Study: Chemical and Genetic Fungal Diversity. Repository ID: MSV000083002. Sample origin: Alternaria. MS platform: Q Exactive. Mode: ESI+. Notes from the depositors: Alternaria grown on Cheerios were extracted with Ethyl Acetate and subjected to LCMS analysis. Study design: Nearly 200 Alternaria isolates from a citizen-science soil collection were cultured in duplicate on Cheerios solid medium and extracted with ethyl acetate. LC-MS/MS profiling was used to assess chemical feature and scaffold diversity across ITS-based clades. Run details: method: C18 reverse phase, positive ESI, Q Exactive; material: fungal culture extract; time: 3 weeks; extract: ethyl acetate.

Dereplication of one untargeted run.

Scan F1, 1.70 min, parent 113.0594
strong (>30%): 69.033 [C4H5O+ (loss of C2H4O)] 113.059 [C6H9O2+ precursor]
medium (5-30%): 67.054 [C5H7+ (loss of CH2O2)] 68.049 70.029 71.049 [C4H7O+ (loss of C2H2O)] 72.937 79.054 90.948 95.013 95.049 [C6H7O+ (loss of H2O)] 96.008 96.081
weak (<5%): 55.018 57.034 [C3H5O+ (loss of C3H4O)] 69.070 [C5H9+ (loss of CO2)] 70.037 83.049 85.028 [C4H5O2+ (loss of C2H4)] 85.065 [C5H9O+ (loss of CO)] 95.085 108.958
Call: Composition C6H9O2+; not identified further. (p = 1.00).
Chance of each structure for C6H10O3 [M+H-H2O]+: (Hydroxyethyl)methacrylate, C=C(C)C(=O)OCCO: 0.14 | none of these: 0.86

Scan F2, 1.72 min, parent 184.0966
strong (>30%): 125.059 [C7H9O2+ (loss of C2H5NO)] 139.075 [C8H11O2+ (loss of CH3NO)] 184.096 [C9H14NO3+ precursor]
medium (5-30%): 67.054 [C5H7+] 79.054 [C6H7+] 81.070 [C6H9+] 84.960 85.028 [C4H5O2+ (loss of C5H9NO)] 93.070 [C7H9+ (loss of C2H5NO3)] 97.101 [C7H13+ (loss of C2HNO3)] 99.044 [C5H7O2+ (loss of C4H7NO)] 107.085 [C8H11+ (loss of CH3NO3)] 119.085 121.065 [C8H9O+ (loss of CH5NO2)] 121.101 123.080 [C8H11O+ (loss of CH3NO2)] 125.096 [C8H13O+ (loss of CHNO2)] 137.096 165.091 166.085 167.070 [C9H11O3+ (loss of NH3)] 167.106
Call: Likely formula C9H13NO3 ([M+H]+, ion C9H14NO3+). (p = 0.89).
Chance of each structure for C9H13NO3 [M+H]+: 3-Aipta, CC(=O)C1=C(O)C(C(C)C)NC1=O: 0.19 | none of these: 0.81

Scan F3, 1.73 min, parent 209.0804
strong (>30%): 209.080 [C11H13O4+ precursor]
medium (5-30%): 84.959 149.023 [C8H5O3+ (loss of C3H8O)] 149.059 [C9H9O2+ (loss of C2H4O2)] 151.039 [C8H7O3+ (loss of C3H6O)] 167.070 [C9H11O3+ (loss of C2H2O)] 191.070 [C11H11O3+ (loss of H2O)]
weak (<5%): 79.054 [C6H7+] 81.033 [C5H5O+] 98.096 110.060 120.080 121.065 [C8H9O+ (loss of C3H4O3)] 124.073 135.044 [C8H7O2+ (loss of C3H6O2)] 143.996 149.096 163.075 [C10H11O2+ (loss of CH2O2)] 167.976 172.039 185.987 192.064
Call: Level 4: C11H13O4+.

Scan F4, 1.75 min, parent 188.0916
strong (>30%): 153.054 [C8H9O3+ (loss of H2O + NH3)]
medium (5-30%): 57.070 [C4H9+] 81.070 [C6H9+] 97.101 [C7H13+ (loss of CHNO4)] 123.080 125.023 [C6H5O3+ (loss of C2H9NO)] 125.096 135.044 [C8H7O2+ (loss of 2 H2O + NH3)] 151.074 170.027 171.065 [C8H11O4+ (loss of NH3)]
weak (<5%): 56.965 58.073 62.060 67.054 83.085 88.021 102.055 102.091 103.094 154.058 165.981
Call: Likely formula C8H10O4 ([M+NH4]+, ion C8H14NO4+). Likely class: Furans. (p = 0.94)

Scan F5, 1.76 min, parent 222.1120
strong (>30%): 97.088 135.080 [C9H11O+ (loss of C3H5NO2)] 162.091 [C10H12NO+ (loss of C2H4O2)] 163.075 [C10H11O2+ (loss of C2H5NO)] 180.101 [C10H14NO2+ (loss of C2H2O)] 222.112 [C12H16NO3+ precursor]
medium (5-30%): 79.054 [C6H7+] 82.065 [C5H8N+] 84.081 [C5H10N+] 86.060 [C4H8NO+] 91.054 [C7H7+] 96.081 [C6H10N+] 107.049 [C7H7O+] 107.085 [C8H11+] 117.070 [C9H9+] 119.085 [C9H11+] 120.081 [C8H10N+] 134.096 [C9H12N+ (loss of C3H4O3)] 138.055 [C7H8NO2+ (loss of C5H8O)] 139.099 145.064 [C10H9O+ (loss of C2H7NO2)] 181.105
Call: Composition C12H16NO3+; not identified further. (p = 1.00)

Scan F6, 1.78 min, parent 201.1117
strong (>30%): 56.965 67.054 [C5H7+] 79.054 [C6H7+] 85.028 [C4H5O2+] 93.070 [C7H9+] 101.023 [C4H5O3+] 119.085 [C9H11+ (loss of CH6O4)] 131.974 137.096 [C9H13O+ (loss of CH2O2 + H2O)] 139.075 [C8H11O2+ (loss of C2H6O2)] 147.080 [C10H11O+ (loss of 3 H2O)] 165.091 [C10H13O2+ (loss of 2 H2O)] 183.102 [C10H15O3+ (loss of H2O)] 201.112 [C10H17O4+ precursor]
medium (5-30%): 62.060 81.070 [C6H9+] 95.049 [C6H7O+] 95.085 [C7H11+] 99.044 [C5H7O2+] 123.080 [C8H11O+ (loss of C2H6O3)] 149.985 177.980
Call: Composition C10H17O4+; not identified further. (p = 0.99)

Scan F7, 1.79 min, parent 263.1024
strong (>30%): 91.054 [C7H7+] 175.086 [C10H11N2O+ (loss of C3H4O3)] 203.081 [C11H11N2O2+ (loss of C2H4O2)] 245.092 [C13H13N2O3+ (loss of H2O)]
medium (5-30%): 67.054 [C5H7+] 81.070 [C6H9+] 93.070 [C7H9+] 95.085 [C7H11+] 107.085 [C8H11+] 109.101 116.070 [C5H10NO2+] 119.085 [C9H11+] 120.081 [C8H10N+] 121.101 [C9H13+] 123.117 130.065 [C9H8N+] 133.101 [C10H13+] 147.117 [C11H15+] 149.132 151.075 [C9H11O2+] 221.078 245.226
Call: Likely formula C13H14N2O4 ([M+H]+, ion C13H15N2O4+). Likely class: Carboxylic acids and derivatives. (p = 0.96).
Chance of each structure for C13H14N2O4 [M+H]+: O=C(O)CC1NC(=O)C(Cc2ccccc2)NC1=O: 0.46 | none of these: 0.54

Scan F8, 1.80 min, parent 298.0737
strong (>30%): 86.060 [C4H8NO+] 206.063 [C11H12NOS+ (loss of C2H4O4)] 252.068 [C12H14NO3S+ (loss of CH2O2)]
medium (5-30%): 71.085 [C5H11+] 81.070 [C6H9+] 95.085 [C7H11+] 99.080 [C6H11O+] 130.065 [C9H8N+] 164.052 [C9H10NS+] 173.083 192.032 [C6H10NO4S+] 210.058 [C10H12NO2S+ (loss of C3H4O3)] 234.058 [C12H12NO2S+ (loss of CH2O2 + H2O)] 253.072 298.074 [C13H16NO5S+ precursor]
weak (<5%): 67.054 238.053 239.138 257.023 257.149 279.232 281.149
Call: Likely formula C13H15NO5S ([M+H]+, ion C13H16NO5S+). (p = 0.90)

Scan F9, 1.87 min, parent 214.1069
strong (>30%): 95.049 [C6H7O+] 107.049 [C7H7O+] 172.096 [C8H14NO3+ (loss of C2H2O)]
medium (5-30%): 57.034 [C3H5O+] 57.070 [C4H9+] 79.054 [C6H7+] 81.070 [C6H9+] 83.049 [C5H7O+] 85.028 [C4H5O2+] 86.096 91.054 [C7H7+] 95.085 [C7H11+] 101.060 [C5H9O2+] 105.070 [C8H9+] 119.049 [C8H7O+ (loss of C2H9NO3)] 123.044 [C7H7O2+ (loss of C3H9NO2)] 123.080 [C8H11O+ (loss of C2H5NO3)] 135.044 [C8H7O2+ (loss of C2H9NO2)] 139.039 [C7H7O3+ (loss of C3H9NO)] 177.054 179.070 [C10H11O3+ (loss of H2O + NH3)] 214.107 [C10H16NO4+ precursor]
Call: Composition C10H16NO4+; not identified further. (p = 1.00)

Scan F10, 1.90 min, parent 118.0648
strong (>30%): 91.054 [C7H7+ (loss of HCN)] 118.065 [C8H8N+ precursor]
medium (5-30%): 95.049
weak (<5%): 53.039 [C4H5+ (loss of C4H3N)] 65.039 [C5H5+ (loss of C3H3N)] 77.038 105.045 115.054
Call: Composition C8H8N+; not identified further. (p = 1.00)

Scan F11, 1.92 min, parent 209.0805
strong (>30%): 209.080 [C11H13O4+ precursor]
medium (5-30%): 149.023 [C8H5O3+ (loss of C3H8O)] 149.059 [C9H9O2+ (loss of C2H4O2)] 151.039 [C8H7O3+ (loss of C3H6O)] 167.070 [C9H11O3+ (loss of C2H2O)] 191.070 [C11H11O3+ (loss of H2O)]
weak (<5%): 56.965 79.054 [C6H7+] 81.033 [C5H5O+] 84.960 85.028 [C4H5O2+] 107.010 110.060 120.081 121.028 [C7H5O2+ (loss of C4H8O2)] 121.064 [C8H9O+ (loss of C3H4O3)] 124.073 135.044 [C8H7O2+ (loss of C3H6O2)] 149.096 163.075 [C10H11O2+ (loss of CH2O2)] 163.111 174.991
Call: Level 4: C11H13O4+.

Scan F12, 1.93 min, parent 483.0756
strong (>30%): 95.049 [C6H7O+] 105.070 [C8H9+] 107.049 [C7H7O+] 119.049 [C8H7O+] 121.028 [C7H5O2+] 161.059 [C10H9O2+] 189.002 [C6H5O7+]
medium (5-30%): 67.054 [C5H7+] 79.054 [C6H7+] 83.049 [C5H7O+] 91.054 [C7H7+] 93.070 [C7H9+] 95.085 [C7H11+] 116.966 123.080 [C8H11O+] 133.065 [C9H9O+] 162.063 202.981 207.013 [C6H7O8+] 215.018 [C8H7O7+] 216.997 [C7H5O8+] 259.007 [C9H7O9+]
Call: The ion is best explained as C20H19O14+.

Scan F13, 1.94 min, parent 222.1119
strong (>30%): 97.088 135.080 [C9H11O+ (loss of C3H5NO2)] 162.091 [C10H12NO+ (loss of C2H4O2)] 163.075 [C10H11O2+ (loss of C2H5NO)] 180.101 [C10H14NO2+ (loss of C2H2O)] 222.112 [C12H16NO3+ precursor]
medium (5-30%): 82.065 [C5H8N+] 84.081 [C5H10N+] 86.060 [C4H8NO+] 91.054 [C7H7+] 96.081 [C6H10N+] 107.049 [C7H7O+] 107.085 [C8H11+] 117.070 [C9H9+] 119.085 [C9H11+] 120.081 [C8H10N+] 134.096 [C9H12N+ (loss of C3H4O3)] 139.099 145.065 [C10H9O+ (loss of C2H7NO2)] 149.023 [C8H5O3+ (loss of C4H11N)] 149.059 [C9H9O2+ (loss of C3H7NO)] 205.085 [C12H13O3+ (loss of NH3)]
Call: Composition C12H16NO3+; not identified further. (p = 1.00)

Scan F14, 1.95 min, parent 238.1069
strong (>30%): 95.049 [C6H7O+] 134.060 [C8H8NO+] 135.044 [C8H7O2+] 152.070 [C8H10NO2+ (loss of C4H6O2)] 161.059 [C10H9O2+ (loss of C2H7NO2)] 178.086 [C10H12NO2+ (loss of C2H4O2)] 238.107 [C12H16NO4+ precursor]
medium (5-30%): 60.045 [C2H6NO+] 84.081 [C5H10N+] 95.013 [C5H3O2+] 97.028 [C5H5O2+] 106.065 [C7H8N+] 107.049 [C7H7O+] 112.075 [C6H10NO+] 119.049 [C8H7O+] 121.028 [C7H5O2+] 133.065 [C9H9O+] 138.055 [C7H8NO2+] 160.075 [C10H10NO+ (loss of C2H6O3)] 179.070 [C10H11O3+ (loss of C2H5NO)] 196.097 [C10H14NO3+ (loss of C2H2O)] 198.112
Call: Composition C12H16NO4+; not identified further. (p = 0.99)

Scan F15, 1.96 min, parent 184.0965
strong (>30%): 139.075 [C8H11O2+ (loss of CH3NO)] 184.096 [C9H14NO3+ precursor]
medium (5-30%): 67.054 [C5H7+] 79.054 [C6H7+] 81.070 [C6H9+] 83.049 [C5H7O+] 84.960 85.028 [C4H5O2+ (loss of C5H9NO)] 93.070 [C7H9+ (loss of C2H5NO3)] 113.963 119.085 121.065 [C8H9O+ (loss of CH5NO2)] 121.101 123.080 [C8H11O+ (loss of CH3NO2)] 125.059 [C7H9O2+ (loss of C2H5NO)] 137.096 141.054 [C7H9O3+ (loss of C2H5N)] 157.086 [C8H13O3+ (loss of HCN)] 165.091 166.085 [C9H12NO2+ (loss of H2O)] 167.070 [C9H11O3+ (loss of NH3)] 167.106
Call: Likely formula C9H13NO3 ([M+H]+, ion C9H14NO3+). (p = 0.91).
Chance of each structure for C9H13NO3 [M+H]+: 3-Aipta, CC(=O)C1=C(O)C(C(C)C)NC1=O: 0.20 | none of these: 0.80

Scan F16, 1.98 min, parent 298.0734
strong (>30%): 206.063 [C11H12NOS+ (loss of C2H4O4)] 252.068 [C12H14NO3S+ (loss of CH2O2)] 298.074 [C13H16NO5S+ precursor]
medium (5-30%): 130.065 [C9H8N+] 173.083 210.058 [C10H12NO2S+ (loss of C3H4O3)] 234.058 [C12H12NO2S+ (loss of CH2O2 + H2O)] 253.071
weak (<5%): 71.085 81.070 95.085 164.052 [C9H10NS+] 176.070 180.047 192.048 194.027 195.034 207.066 209.050 238.053 279.231 280.064
Call: Likely formula C13H15NO5S ([M+H]+, ion C13H16NO5S+). (p = 0.91)

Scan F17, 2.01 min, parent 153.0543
strong (>30%): 79.054 [C6H7+ (loss of C2H2O3)] 107.049 [C7H7O+ (loss of CH2O2)]
medium (5-30%): 95.049 [C6H7O+ (loss of C2H2O2)] 135.044 [C8H7O2+ (loss of H2O)]
weak (<5%): 53.039 55.018 57.034 77.038 80.057 81.033 81.070 83.013 83.049 85.028 97.065 105.045 108.052 109.028 [C6H5O2+ (loss of C2H4O)] 110.060 125.060 136.047 153.054 [C8H9O3+ precursor]
Call: Likely formula C8H8O3 ([M+H]+, ion C8H9O3+). (p = 0.94).
Chance of each structure for C8H8O3 [M+H]+: 6,8a-dihydro-4aH-pyrano[3,2-b]pyran-2-one, O=C1C=CC2OCC=CC2O1: 0.06 | CC1OC1C=C1C=CC(=O)O1 (in silico): 0.06 | 5-[(E)-4-hydroxybut-2-enylidene]furan-2-one, O=C1C=CC(=CC=CCO)O1: 0.03 | none of these: 0.85

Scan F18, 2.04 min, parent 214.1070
strong (>30%): 79.054 [C6H7+] 95.049 [C6H7O+] 107.049 [C7H7O+] 119.049 [C8H7O+ (loss of C2H9NO3)] 135.044 [C8H7O2+ (loss of C2H9NO2)] 172.096 [C8H14NO3+ (loss of C2H2O)]
medium (5-30%): 67.054 [C5H7+] 81.070 [C6H9+] 83.049 [C5H7O+] 91.054 [C7H7+] 93.070 [C7H9+] 95.085 [C7H11+] 97.065 [C6H9O+] 105.070 [C8H9+] 113.059 [C6H9O2+] 123.044 [C7H7O2+ (loss of C3H9NO2)] 123.080 [C8H11O+ (loss of C2H5NO3)] 133.065 [C9H9O+ (loss of CH7NO3)] 137.059 [C8H9O2+ (loss of C2H7NO2)] 151.075 [C9H11O2+ (loss of CH5NO2)] 179.070 [C10H11O3+ (loss of H2O + NH3)] 214.107 [C10H16NO4+ precursor]
Call: Composition C10H16NO4+; not identified further. (p = 1.00)

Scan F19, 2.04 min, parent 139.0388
strong (>30%): 121.028 [C7H5O2+ (loss of H2O)]
medium (5-30%): 65.039 [C5H5+ (loss of C2H2O3)] 93.033 [C6H5O+ (loss of CH2O2)] 93.070 95.049 [C6H7O+ (loss of CO2)] 120.052 122.031 139.039 [C7H7O3+ precursor]
weak (<5%): 56.965 67.054 74.096 79.054 82.073 83.049 91.054 92.057 97.028 97.065 110.068 111.044 121.055 121.065
Call: Composition C7H7O3+; not identified further. (p = 1.00)

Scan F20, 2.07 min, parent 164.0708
strong (>30%): 79.054 [C6H7+ (loss of C3H3NO2)] 117.070 123.044 [C7H7O2+ (loss of C2H3N)]
medium (5-30%): 55.018 [C3H3O+] 69.033 [C4H5O+ (loss of C5H5NO)] 91.054 [C7H7+ (loss of C2H3NO2)] 93.033 [C6H5O+ (loss of C3H5NO)] 93.070 [C7H9+ (loss of C2HNO2)] 95.013 [C5H3O2+ (loss of C4H7N)] 95.049 [C6H7O+ (loss of C3H3NO)] 105.033 [C7H5O+ (loss of C2H5NO)] 105.070 [C8H9+ (loss of CHNO2)] 107.049 [C7H7O+ (loss of C2H3NO)] 107.085 118.073 119.085 121.028 [C7H5O2+ (loss of C2H5N)] 121.065 [C8H9O+ (loss of HNCO)] 135.080 145.064 147.044 [C9H7O2+ (loss of NH3)] 164.070 [C9H10NO2+ precursor]
Call: Composition C9H10NO2+; not identified further. (p = 0.97)

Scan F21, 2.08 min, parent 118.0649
strong (>30%): 91.054 [C7H7+ (loss of HCN)] 118.065 [C8H8N+ precursor]
medium (5-30%): 53.039 [C4H5+ (loss of C4H3N)] 95.049
weak (<5%): 65.039 [C5H5+ (loss of C3H3N)] 77.038 105.045
Call: Composition C8H8N+; not identified further. (p = 1.00)

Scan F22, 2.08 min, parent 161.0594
strong (>30%): 105.070 [C8H9+ (loss of C2O2)] 133.065 [C9H9O+ (loss of CO)] 161.059 [C10H9O2+ precursor]
medium (5-30%): 79.054 [C6H7+ (loss of C4H2O2)] 91.054 [C7H7+ (loss of C3H2O2)] 115.054 [C9H7+ (loss of CH2O2)] 119.049 [C8H7O+ (loss of C2H2O)]
weak (<5%): 55.018 [C3H3O+] 86.096 95.013 95.049 103.054 [C8H7+ (loss of C2H2O2)] 106.073 117.070 [C9H9+ (loss of CO2)] 120.052 134.068 143.049
Call: Composition C10H9O2+; not identified further. (p = 1.00)

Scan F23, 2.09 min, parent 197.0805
strong (>30%): 95.049 [C6H7O+] 97.028 [C5H5O2+] 123.044 [C7H7O2+ (loss of C3H6O2)]
medium (5-30%): 57.034 [C3H5O+] 67.054 [C5H7+] 79.054 [C6H7+] 81.033 [C5H5O+] 81.070 [C6H9+] 85.028 [C4H5O2+] 105.070 [C8H9+ (loss of C2H4O4)] 107.049 [C7H7O+ (loss of C3H6O3)] 113.059 [C6H9O2+ (loss of C4H4O2)] 119.049 [C8H7O+ (loss of C2H6O3)] 125.023 [C6H5O3+ (loss of C4H8O)] 133.064 [C9H9O+ (loss of CH2O2 + H2O)] 137.059 [C8H9O2+ (loss of C2H4O2)] 151.075 [C9H11O2+ (loss of CH2O2)] 153.091 [C9H13O2+ (loss of CO2)] 161.059 [C10H9O2+ (loss of 2 H2O)] 179.070 [C10H11O3+ (loss of H2O)] 197.081 [C10H13O4+ precursor]
weak (<5%): 109.065 [C7H9O+ (loss of C3H4O3)]
Call: Composition C10H13O4+; not identified further. (p = 1.00)

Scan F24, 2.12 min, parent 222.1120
strong (>30%): 97.088 135.080 [C9H11O+ (loss of C3H5NO2)] 162.091 [C10H12NO+ (loss of C2H4O2)] 163.075 [C10H11O2+ (loss of C2H5NO)] 180.102 [C10H14NO2+ (loss of C2H2O)] 222.112 [C12H16NO3+ precursor]
medium (5-30%): 58.065 [C3H8N+] 84.081 [C5H10N+] 86.060 [C4H8NO+] 91.054 [C7H7+] 107.085 [C8H11+] 117.070 [C9H9+] 119.049 [C8H7O+] 119.085 [C9H11+] 120.080 [C8H10N+] 134.096 [C9H12N+ (loss of C3H4O3)] 139.099 145.064 [C10H9O+ (loss of C2H7NO2)] 149.023 [C8H5O3+ (loss of C4H11N)] 149.059 [C9H9O2+ (loss of C3H7NO)] 178.122 [C11H16NO+ (loss of CO2)] 205.085 [C12H13O3+ (loss of NH3)]
Call: Composition C12H16NO3+; not identified further. (p = 1.00)

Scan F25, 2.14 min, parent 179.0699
strong (>30%): 95.049 [C6H7O+ (loss of C4H4O2)] 105.070 [C8H9+ (loss of C2H2O3)] 133.065 [C9H9O+ (loss of CH2O2)] 161.059 [C10H9O2+ (loss of H2O)] 179.070 [C10H11O3+ precursor]
medium (5-30%): 55.018 [C3H3O+] 57.034 [C3H5O+] 79.054 [C6H7+] 85.028 [C4H5O2+ (loss of C6H6O)] 91.054 [C7H7+ (loss of C3H4O3)] 107.049 [C7H7O+ (loss of C3H4O2)] 111.044 [C6H7O2+ (loss of C4H4O)] 119.049 [C8H7O+ (loss of C2H4O2)] 135.044 [C8H7O2+ (loss of C2H4O)] 137.059 [C8H9O2+ (loss of C2H2O)] 151.075 [C9H11O2+ (loss of CO)] 162.063
weak (<5%): 81.070 [C6H9+ (loss of C4H2O3)] 109.028 [C6H5O2+ (loss of C4H6O)] 115.054 [C9H7+ (loss of CH2O2 + H2O)] 117.070 [C9H9+ (loss of CH2O3)] 121.028
Call: Composition C10H11O3+; not identified further. (p = 1.00)
